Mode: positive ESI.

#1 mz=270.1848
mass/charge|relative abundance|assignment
172.1117|6|C12H14N+ (C6H10O lost)
186.1271|2|
212.1430|11|C15H18N+ (C3H6O lost)
214.1586|100|C15H20N+ (C3H4O lost)
229.2355|2|
242.1899|2|
270.1845|50|C18H24NO+ (precursor)
Annotation: C18H24NO+; most likely C18H23NO as [M+H]+. No structure assigned. Class: Indoles and derivatives. Estimated probability 0.88. tR 10.7 min.

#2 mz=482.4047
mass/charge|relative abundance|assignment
81.0699|3|
83.0855|4|
85.1011|18|C6H13+
87.0440|2|
89.0596|100|
93.0698|2|
95.0854|4|
97.1011|5|C7H13+
99.1168|2|
105.0698|2|
107.0700|2|
107.0854|4|
109.1009|3|
111.1168|2|
117.0907|3|
119.0853|3|
121.1010|2|
123.1164|2|
133.0857|56|
177.1118|17|
183.2108|2|
195.1219|3|
200.9733|2|
205.1229|2|
227.2003|14|C14H27O2+
239.1483|3|
246.9932|2|
247.9963|3|
271.2625|6|
283.1742|23|C12H27O7+ (C13H29N lost)
315.2889|3|
447.3495|3|
465.3777|18|C25H53O7+ (NH3 lost)
Annotation: C25H56NO7+; most likely C25H52O7 as [M+NH4]+. No structure assigned. Class: Organooxygen compounds. Estimated probability 0.97. tR 11.1 min.
Chance of each structure for C25H52O7 [M+NH4]+: CCCCCCCCCCCCCOCCOCCOCCOCCOCCOCCO (30%); CC(C)CCCCCCCCCCOCCOCCOCCOCCOCCOCCO (9%); something else (61%)

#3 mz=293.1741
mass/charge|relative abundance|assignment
81.0699|2|
85.0647|3|C5H9O+
93.0696|2|
95.0855|3|C7H11+ (C10H14O4 lost)
101.0232|2|
107.0853|4|C8H11+ (C9H14O4 lost)
109.1011|3|C8H13+ (C9H12O4 lost)
111.0439|4|C6H7O2+ (C11H18O2 lost)
119.0853|2|
121.1011|3|
125.0962|2|
133.1009|2|
137.0958|2|
145.1008|2|
147.1164|2|
149.0958|3|C10H13O+ (C7H12O3 lost)
149.1324|3|C11H17+ (C6H8O4 lost)
153.0545|5|C8H9O3+ (C9H16O lost)
159.0803|2|
163.0389|2|
163.1116|3|C11H15O+ (C6H10O3 lost)
173.0958|3|C12H13O+ (C5H12O3 lost)
177.0910|2|
181.0492|16|C9H9O4+ (C8H16 lost)
187.1481|2|
191.1063|9|C12H15O2+ (C5H10O2 lost)
195.1010|3|C11H15O3+ (C6H10O lost)
209.1169|19|C12H17O3+ (C5H8O lost)
219.1011|6|C13H15O3+ (C4H10O lost)
233.1527|2|
237.1117|62|C13H17O4+ (C4H8 lost)
247.1694|3|C16H23O2+ (CH2O2 lost)
251.1271|5|C14H19O4+ (C3H6 lost)
275.1640|2|
275.1994|4|
293.1738|100|C17H25O4+ (precursor)
Annotation: C17H25O4+; most likely C17H24O4 as [M+H]+. No structure assigned. Estimated probability 0.79. tR 10.4 min.

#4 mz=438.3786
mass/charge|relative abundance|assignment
81.0699|5|C6H9+
83.0855|3|
85.1012|25|C6H13+
87.0438|2|
89.0596|100|
93.0700|4|C7H9+
95.0853|6|C7H11+
97.1012|3|
99.1168|3|
105.0698|3|
107.0702|3|
107.0854|5|C8H11+
109.1011|7|C8H13+
111.1166|3|
113.1320|2|
119.0854|4|
121.1010|3|
123.1167|2|
125.0961|2|
133.0857|70|
135.1167|3|
145.1008|3|
149.0235|2|
151.0963|6|C6H15O4+
159.1171|2|
173.1320|3|
177.1117|14|
183.2103|2|
193.1221|2|
195.1225|4|
227.2001|10|C14H27O2+
239.1485|46|C10H23O6+ (C13H29N lost)
271.2630|3|
420.2949|2|
421.3519|28|C23H49O6+ (NH3 lost)
Annotation: C23H52NO6+; most likely C23H48O6 as [M+NH4]+. No structure assigned. Class: Organooxygen compounds. Estimated probability 0.96. tR 11.0 min.
Chance of each structure for C23H48O6 [M+NH4]+: 2-[2-[2-[2-(2-tridecoxyethoxy)ethoxy]ethoxy]ethoxy]ethanol, CCCCCCCCCCCCCOCCOCCOCCOCCOCCO (30%); something else (70%)

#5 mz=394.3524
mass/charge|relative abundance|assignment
81.0698|5|C6H9+
83.0856|3|
85.0649|7|C5H9O+
85.1012|35|C6H13+
89.0596|100|
93.0697|3|
95.0856|4|
99.1168|4|
105.0698|3|
107.0701|8|C4H11O3+
107.0854|3|
109.1010|5|C8H13+
111.1169|4|C8H15+
113.0959|6|C7H13O+
119.0854|2|
121.1011|3|
131.0856|2|
133.0857|53|
135.1166|2|
147.1167|3|
149.0233|12|
151.0963|9|C6H15O4+
159.1165|3|
177.1118|13|
195.1224|75|C8H19O5+ (C13H29N lost)
227.2002|3|
281.2115|3|
363.3092|5|C20H43O5+ (CH5N lost)
377.3257|59|C21H45O5+ (NH3 lost)
394.3470|3|
Annotation: C21H48NO5+; most likely C21H44O5 as [M+NH4]+. No structure assigned. Class: Organooxygen compounds. Estimated probability 0.97. tR 10.9 min.
Chance of each structure for C21H44O5 [M+NH4]+: 2-[2-[2-(2-tridecoxyethoxy)ethoxy]ethoxy]ethanol, CCCCCCCCCCCCCOCCOCCOCCOCCO (39%); 2-[2-[2-[2-(11-methyldodecoxy)ethoxy]ethoxy]ethoxy]ethanol, CC(C)CCCCCCCCCCOCCOCCOCCOCCO (11%); CCCCCCCCCC(C)CCOCCOCCOCCOCCO (in silico) (3%); something else (47%)

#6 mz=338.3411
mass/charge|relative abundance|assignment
81.0699|34|C6H9+
83.0855|52|C6H11+
85.1012|14|C6H13+
86.0598|3|C4H8NO+
93.0699|14|C7H9+
95.0854|42|C7H11+
97.0648|12|C6H9O+
97.1011|52|C7H13+
100.0757|14|C5H10NO+
107.0855|12|C8H11+
109.1009|26|C8H13+
111.0803|13|C7H11O+
111.1166|31|C8H15+
114.0912|16|C6H12NO+
121.1009|23|
123.1164|14|C9H15+
125.0959|11|C8H13O+
125.1323|8|C9H17+
128.1068|9|C7H14NO+
135.1165|31|C10H15+
137.1323|7|C10H17+
139.1112|11|C9H15O+ (C13H29N lost)
142.1226|3|C8H16NO+ (C14H28 lost)
149.1323|22|C11H17+ (C11H27NO lost)
153.1273|3|C10H17O+ (C12H27N lost)
156.1383|3|C9H18NO+ (C13H26 lost)
163.1478|10|C12H19+ (C10H25NO lost)
167.1421|4|C11H19O+ (C11H25N lost)
177.1639|3|C13H21+ (C9H23NO lost)
181.1583|6|C12H21O+ (C10H23N lost)
200.0921|3|
205.1947|4|
233.2262|3|
303.3035|38|C22H39+ (H2O + NH3 lost)
321.3143|40|C22H41O+ (NH3 lost)
338.3411|100|C22H44NO+ (precursor)
Annotation: Ion formula C22H44NO+; adduct and structure open. Class: Fatty Acyls. Estimated probability 1.00. tR 11.4 min.

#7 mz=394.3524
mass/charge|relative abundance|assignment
83.0857|2|
85.1012|17|C6H13+
89.0596|100|
97.1010|3|
107.0702|8|C4H11O3+
111.1167|2|
133.0857|44|
151.0964|7|C6H15O4+
173.0960|3|
174.0992|3|
177.1118|8|
195.1224|48|C8H19O5+ (C13H29N lost)
227.1997|2|
271.2629|2|
377.3258|28|C21H45O5+ (NH3 lost)
Annotation: C21H48NO5+; most likely C21H44O5 as [M+NH4]+. No structure assigned. Class: Organooxygen compounds. Estimated probability 0.95. tR 11.1 min.
Chance of each structure for C21H44O5 [M+NH4]+: 2-[2-[2-(2-tridecoxyethoxy)ethoxy]ethoxy]ethanol, CCCCCCCCCCCCCOCCOCCOCCOCCO (30%); 2-[2-[2-[2-(11-methyldodecoxy)ethoxy]ethoxy]ethoxy]ethanol, CC(C)CCCCCCCCCCOCCOCCOCCOCCO (5%); something else (65%)

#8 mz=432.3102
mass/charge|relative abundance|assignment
81.0699|6|C6H9+
83.0492|5|C5H7O+
93.0697|6|C7H9+
95.0490|9|C6H7O+
95.0854|8|C7H11+
98.0963|12|C6H12N+
99.0803|6|C6H11O+
107.0854|8|C8H11+
109.1010|17|C8H13+
113.0595|5|C6H9O2+
119.0854|8|C9H11+
121.1010|11|
133.1010|9|
135.1166|8|C10H15+
145.1010|6|
147.0802|13|C10H11O+
147.1165|6|C11H15+
149.0959|7|C10H13O+
149.1323|9|C11H17+
151.1116|9|C10H15O+
159.1167|7|C12H15+
161.0960|5|C11H13O+
161.1324|5|C12H17+
163.1115|6|C11H15O+
165.1270|5|C11H17O+
179.1427|11|C12H19O+
187.1478|5|C14H19+
189.1634|5|C14H21+
192.1380|10|C12H18NO+
193.1218|5|C12H17O2+
213.1634|6|C16H21+
231.1739|5|C16H23O+
320.2576|5|C20H34NO2+ (C6H8O2 lost)
396.2892|20|C26H38NO2+ (2 H2O lost)
414.2996|100|C26H40NO3+ (H2O lost)
432.3101|71|C26H42NO4+ (precursor)
Annotation: Ion formula C26H42NO4+; adduct and structure open. Estimated probability 1.00. tR 11.2 min.

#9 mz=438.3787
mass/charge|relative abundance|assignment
81.0699|5|C6H9+
83.0855|6|C6H11+
85.1012|28|C6H13+
87.0439|3|
89.0596|100|
93.0699|5|C7H9+
95.0490|2|
95.0854|7|C7H11+
97.1011|5|C7H13+
99.1167|3|
103.0388|3|
105.0698|3|
107.0703|3|
107.0854|4|
109.1009|6|C8H13+
111.1169|4|
113.1322|5|C8H17+
119.0854|4|
121.1011|3|
123.1165|3|
125.0962|3|
133.0857|77|
135.0803|4|C9H11O+
143.1063|4|
149.0231|27|
151.0964|6|C6H15O4+
159.1168|2|
161.1326|3|
167.0334|2|
171.1168|2|
177.1119|15|
195.1221|5|C8H19O5+
221.1384|2|
227.2006|12|C14H27O2+
239.1485|51|C10H23O6+ (C13H29N lost)
421.3518|43|C23H49O6+ (NH3 lost)
Annotation: C23H52NO6+; most likely C23H48O6 as [M+NH4]+. No structure assigned. Class: Organooxygen compounds. Estimated probability 0.96. tR 10.9 min.
Chance of each structure for C23H48O6 [M+NH4]+: 2-[2-[2-[2-(2-tridecoxyethoxy)ethoxy]ethoxy]ethoxy]ethanol, CCCCCCCCCCCCCOCCOCCOCCOCCOCCO (30%); something else (70%)

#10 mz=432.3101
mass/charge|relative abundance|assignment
81.0699|7|C6H9+
93.0698|11|C7H9+
95.0490|12|C6H7O+
95.0854|11|C7H11+
98.0962|12|C6H12N+
99.0803|8|C6H11O+
107.0854|13|C8H11+
109.1011|23|C8H13+
113.0594|7|C6H9O2+
119.0854|11|C9H11+
121.1010|14|
133.1010|11|
135.1165|9|C10H15+
145.1007|7|
147.0802|14|C10H11O+
147.1167|9|C11H15+
149.0960|8|C10H13O+
149.1323|12|C11H17+
151.1115|18|C10H15O+
159.1165|7|C12H15+
161.0959|6|C11H13O+
161.1323|6|C12H17+
163.1116|9|C11H15O+
173.1324|7|C13H17+
179.1425|10|C12H19O+
187.1481|6|C14H19+
189.1628|7|C14H21+
192.1378|11|C12H18NO+
193.1221|6|C12H17O2+
205.1583|7|C14H21O+
213.1635|7|C16H21+
223.1688|7|C14H23O2+
291.2306|7|C19H31O2+ (C7H11NO2 lost)
396.2892|24|C26H38NO2+ (2 H2O lost)
414.2997|100|C26H40NO3+ (H2O lost)
432.3100|62|C26H42NO4+ (precursor)
Annotation: Ion formula C26H42NO4+; adduct and structure open. Estimated probability 1.00. tR 11.4 min.

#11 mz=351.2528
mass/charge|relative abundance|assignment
81.0698|55|C6H9+
85.1012|41|
93.0697|40|C7H9+
95.0489|32|
95.0853|68|C7H11+
105.0695|54|C8H9+
107.0854|62|C8H11+
109.1009|77|C8H13+
111.0806|22|C7H11O+
119.0854|60|C9H11+
121.0647|24|C8H9O+
121.1009|72|
123.0803|39|C8H11O+
123.1168|27|C9H15+
131.0854|28|C10H11+
133.1006|46|
135.0802|25|C9H11O+
135.1164|24|C10H15+
137.0959|42|C9H13O+
143.0852|34|
145.1009|39|
147.1168|27|C11H15+
149.0960|49|C10H13O+
151.1114|24|C10H15O+
157.1008|28|
159.1166|57|C12H15+ (C9H20O4 lost)
161.0957|24|C11H13O+ (C10H22O3 lost)
163.1117|38|C11H15O+ (C10H20O3 lost)
171.1167|39|
173.1323|32|C13H17+ (C8H18O4 lost)
175.1111|27|C12H15O+ (C9H20O3 lost)
181.1225|21|C11H17O2+ (C10H18O2 lost)
315.2310|24|C21H31O2+ (2 H2O lost)
319.2249|62|
333.2426|59|C21H33O3+ (H2O lost)
351.2480|100|
Annotation: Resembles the [M+H]+ spectrum of 6-Oxocativic acid (CC1=CC(=O)C2C(C)(C)CCCC2(C)C1CCC(C)CC(=O)O, m/z 321.2424); the precursor differs by +CH2O. Likely C21H34O4, observed as [M+H]+. The formula is firmer than the structure. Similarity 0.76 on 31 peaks. tR 10.5 min.

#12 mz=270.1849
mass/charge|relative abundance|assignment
88.0755|4|
102.0911|17|C5H12NO+ (C13H12 lost)
158.1538|76|
171.0805|6|C12H11O+ (C6H13N lost)
172.0837|10|
172.1115|7|C12H14N+ (C6H10O lost)
200.1429|5|C14H18N+ (C4H6O lost)
212.1427|10|C15H18N+ (C3H6O lost)
213.1267|5|C15H17O+ (C3H7N lost)
214.1305|19|
214.1587|100|C15H20N+ (C3H4O lost)
214.2160|4|
227.1420|4|
228.1460|15|
270.1852|88|C18H24NO+ (precursor)
Annotation: Ion formula probably C18H24NO+. Estimated probability 0.87. tR 10.8 min.
Chance of each structure for C18H25NO2 [M+H-H2O]+: Allylprodine, C=CCC1CN(C)CCC1(OC(=O)CC)c1ccccc1 (30%); something else (70%)

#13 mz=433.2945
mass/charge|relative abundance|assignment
79.0544|11|C6H7+
81.0699|24|C6H9+
83.0491|35|C5H7O+
85.0648|9|C5H9O+
91.0542|10|C7H7+
93.0698|22|C7H9+
95.0488|8|C6H7O+
95.0854|31|C7H11+
97.0647|14|C6H9O+
105.0698|21|C8H9+
107.0853|29|C8H11+
109.0648|11|C7H9O+
109.1011|30|C8H13+
119.0854|24|C9H11+
121.1010|20|
123.0804|9|C8H11O+
123.1166|13|C9H15+
125.0597|24|C7H9O2+
131.0858|13|C10H11+
133.1006|27|
135.0805|12|C9H11O+
135.1165|21|C10H15+
137.0959|10|C9H13O+
143.0701|100|C7H11O3+
145.1013|17|
147.1168|12|C11H15+
149.1323|12|C11H17+
157.1011|15|C12H13+
159.1165|19|C12H15+
161.0958|10|C11H13O+
163.1115|9|C11H15O+
171.1166|11|C13H15+
173.1323|12|C13H17+
175.1476|18|C13H19+
185.1319|8|C14H17+
197.1323|8|C15H17+
Annotation: Ion formula C26H41O5+; adduct and structure open. Estimated probability 1.00. tR 10.9 min.

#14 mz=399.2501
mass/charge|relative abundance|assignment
83.0855|25|C6H11+
98.9840|15|H4O4P+
101.0959|35|C6H13O+
124.9996|6|C2H6O4P+
143.0102|16|C2H8O5P+
199.0726|100|C6H16O5P+
225.0884|3|C8H18O5P+ (C10H22O2 lost)
243.0986|3|C8H20O6P+ (C10H20O lost)
299.1609|39|C12H28O6P+ (C6H12O lost)
399.2504|6|C18H40O7P+ (precursor)
Annotation: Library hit: Tri(butoxyethyl)phosphate; C18H39O7P; [M+H]+; CCCCOCCOP(=O)(OCCOCCCC)OCCOCCCC. Class: Organic acids and derivatives / Organic phosphoric acids and derivatives. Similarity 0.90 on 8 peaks. tR 10.4 min.

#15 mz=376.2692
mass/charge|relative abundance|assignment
79.0542|3|
81.0699|33|C6H9+
83.0855|9|C6H11+
85.0649|4|C5H9O+
93.0698|4|
95.0490|3|
95.0854|100|C7H11+
97.1011|7|C7H13+
105.0697|4|
107.0855|4|C8H11+
109.0647|2|
109.1011|45|C8H13+
113.0593|8|C6H9O2+
119.0850|3|
121.1010|3|
123.0803|8|C8H11O+
123.1166|25|C9H15+
125.0958|3|
127.0752|8|C7H11O2+
133.1009|3|
137.0958|2|
137.1321|8|C10H17+
141.0909|7|C8H13O2+
145.0859|2|
147.1162|2|
155.1063|4|C9H15O2+
159.1010|5|C8H15O3+
161.1325|2|
173.1167|4|C9H17O3+
179.1792|50|C13H23+ (C6H15NO6 lost)
239.2004|12|C15H27O2+ (C4H11NO4 lost)
277.2152|5|C18H29O2+ (CH9NO4 lost)
295.2257|11|C18H31O3+ (CH7NO3 lost)
299.2209|9|C17H31O4+ (C2H7NO2 lost)
313.2357|5|C18H33O4+ (CH5NO2 lost)
335.2205|2|
Annotation: C19H38NO6+; most likely C19H34O6 as [M+NH4]+. No structure assigned. Estimated probability 0.99. tR 10.7 min.

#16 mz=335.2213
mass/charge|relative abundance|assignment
81.0699|13|C6H9+
93.0698|7|C7H9+
95.0855|19|C7H11+
105.0700|5|C8H9+
107.0855|10|C8H11+
109.1012|12|C8H13+
119.0855|8|C9H11+
121.1009|14|
123.1168|7|C9H15+
125.0597|6|C7H9O2+
133.1011|7|
135.0805|6|C9H11O+
135.1169|7|C10H15+
139.0753|6|C8H11O2+ (C12H20O2 lost)
145.1012|7|
147.1168|8|C11H15+ (C9H16O4 lost)
159.1172|7|C12H15+ (C8H16O4 lost)
161.1324|6|C12H17+ (C8H14O4 lost)
163.0755|6|C10H11O2+ (C10H20O2 lost)
163.1119|5|C11H15O+ (C9H16O3 lost)
173.1326|7|C13H17+ (C7H14O4 lost)
175.1117|7|C12H15O+ (C8H16O3 lost)
177.1270|14|C12H17O+ (C8H14O3 lost)
181.0862|12|C10H13O3+ (C10H18O lost)
191.1425|8|C13H19O+ (C7H12O3 lost)
201.1273|19|C14H17O+ (C6H14O3 lost)
209.1166|8|C12H17O3+ (C8H14O lost)
211.1487|6|
219.1378|100|C14H19O2+ (C6H12O2 lost)
243.1742|7|C17H23O+ (C3H8O3 lost)
261.1846|8|C17H25O2+ (C3H6O2 lost)
271.1687|7|C18H23O2+ (C2H8O2 lost)
303.1955|28|C19H27O3+ (CH4O lost)
317.2116|9|C20H29O3+ (H2O lost)
317.2480|7|
335.2219|63|C20H31O4+ (precursor)
Annotation: Ion formula C20H31O4+; adduct and structure open. Estimated probability 1.00. tR 10.7 min.

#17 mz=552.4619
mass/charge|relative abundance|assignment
76.0394|100|C2H6NO2+
79.0542|4|
81.0699|18|C6H9+
83.0855|15|C6H11+
89.0597|3|
93.0696|7|C7H9+
95.0854|16|C7H11+
97.0645|4|C6H9O+
97.1012|13|C7H13+
107.0856|7|C8H11+
109.1010|12|C8H13+
111.0801|2|
111.1165|6|C8H15+
119.0856|2|
121.1009|17|
123.1167|12|C9H15+
135.1166|18|C10H15+
137.1323|6|C10H17+
149.1323|11|C11H17+
163.1476|7|C12H19+
219.2107|12|C16H27+
237.2212|13|C16H29O+
239.1485|3|
266.2467|7|C17H32NO+
284.2576|6|C17H34NO2+
312.2523|87|C18H34NO3+
326.2673|6|C19H36NO3+
330.2631|19|C18H36NO4+
447.3448|2|
Annotation: Ion formula C33H62NO5+; adduct and structure open. Class: Carboxylic acids and derivatives. Estimated probability 1.00. tR 11.4 min.

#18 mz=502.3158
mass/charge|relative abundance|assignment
79.0544|8|C6H7+
81.0700|30|C6H9+
83.0854|15|C6H11+
85.0648|15|C5H9O+
89.0596|8|
91.0542|14|C7H7+
93.0697|19|C7H9+
95.0854|34|C7H11+
97.1012|17|C7H13+
105.0699|14|C8H9+
107.0852|17|C8H11+
109.0646|12|C7H9O+
109.1010|24|C8H13+
111.0801|14|C7H11O+
111.1166|8|C8H15+
112.1118|21|C7H14N+
119.0853|9|C9H11+
121.1012|16|
123.0801|8|C8H11O+
123.1166|11|C9H15+
125.0958|10|C8H13O+
133.1010|100|
135.0803|10|C9H11O+
135.1164|9|C10H15+
143.0853|8|C11H11+
145.1007|9|
147.1165|10|C11H15+
149.0961|36|C10H13O+
153.0906|12|C9H13O2+
154.1228|10|C9H16NO+
159.1167|14|C12H15+
171.1013|17|C9H15O3+
173.1325|8|C13H17+
189.1119|10|C9H17O4+
430.4473|8|
502.3084|12|
Annotation: Ion formula C29H44NO6+; adduct and structure open. Estimated probability 0.92. tR 10.8 min.
